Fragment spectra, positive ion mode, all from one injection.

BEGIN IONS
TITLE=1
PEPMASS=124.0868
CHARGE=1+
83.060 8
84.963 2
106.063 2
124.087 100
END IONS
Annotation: The ion is C6H10N3+. Estimated probability 0.93. Eluted at 6.1 min.
Peaks:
  83.060 C4H7N2+
  124.087 C6H10N3+ (precursor)

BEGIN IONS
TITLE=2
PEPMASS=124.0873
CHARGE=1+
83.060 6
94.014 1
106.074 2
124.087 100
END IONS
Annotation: The ion is C6H10N3+. Estimated probability 0.99. Eluted at 6.8 min.
Peaks:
  83.060 C4H7N2+
  124.087 C6H10N3+ (precursor)

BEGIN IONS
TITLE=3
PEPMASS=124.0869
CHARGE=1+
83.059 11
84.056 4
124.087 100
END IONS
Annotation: The ion is C6H10N3+. Estimated probability 1.00. Eluted at 6.5 min.
Peaks:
  83.059 C4H7N2+
  84.056 C3H6N3+
  124.087 C6H10N3+ (precursor)

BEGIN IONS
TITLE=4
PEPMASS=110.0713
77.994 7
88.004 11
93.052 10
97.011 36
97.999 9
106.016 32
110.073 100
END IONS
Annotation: Unknown. Eluted at 7.8 min.

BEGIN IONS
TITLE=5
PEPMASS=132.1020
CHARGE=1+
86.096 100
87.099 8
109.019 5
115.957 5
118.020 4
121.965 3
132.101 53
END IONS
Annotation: Likely formula C6H13NO2 ([M+H]+, ion C6H14NO2+). Estimated probability 0.99. Eluted at 8.0 min.
Possible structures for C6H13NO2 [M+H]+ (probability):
  Leucine, CC(C)CC(N)C(=O)O 0.43
  Isoleucine, CCC(C)C(N)C(=O)O 0.05
  not listed 0.52
Peaks:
  86.096 C5H12N+
  132.101 C6H14NO2+ (precursor)

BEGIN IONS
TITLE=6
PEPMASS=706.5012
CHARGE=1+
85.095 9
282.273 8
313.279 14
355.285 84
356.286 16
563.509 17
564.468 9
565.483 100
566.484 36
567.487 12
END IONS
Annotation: The ion is C37H73NO9P+. Estimated probability 0.90. Eluted at 8.3 min.
Peaks:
  355.285 C21H39O4+
  565.483 C35H65O5+

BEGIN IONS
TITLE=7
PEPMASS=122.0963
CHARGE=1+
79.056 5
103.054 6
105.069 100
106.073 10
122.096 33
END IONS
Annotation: The ion is C8H12N+. Estimated probability 1.00. Eluted at 4.8 min.
Peaks:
  105.069 C8H9+
  122.096 C8H12N+ (precursor)

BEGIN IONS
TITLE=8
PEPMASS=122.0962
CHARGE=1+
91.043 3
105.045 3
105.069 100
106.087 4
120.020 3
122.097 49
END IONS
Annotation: The ion is C8H12N+. Estimated probability 0.99. Eluted at 5.0 min.
Peaks:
  105.069 C8H9+
  122.097 C8H12N+ (precursor)

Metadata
Organism or sample type: Escherichia coli
Instrument: maXis 4G
Preparation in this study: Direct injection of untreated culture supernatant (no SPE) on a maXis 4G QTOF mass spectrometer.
Sample: method: direct injection, maXis 4G; extract: untreated, no SPE; material: culture supernatant; setting: American Gut bloom isolates
Project: AMG Bloom Attack untreated supernatant
Tags: bloom, bacteria, cultures
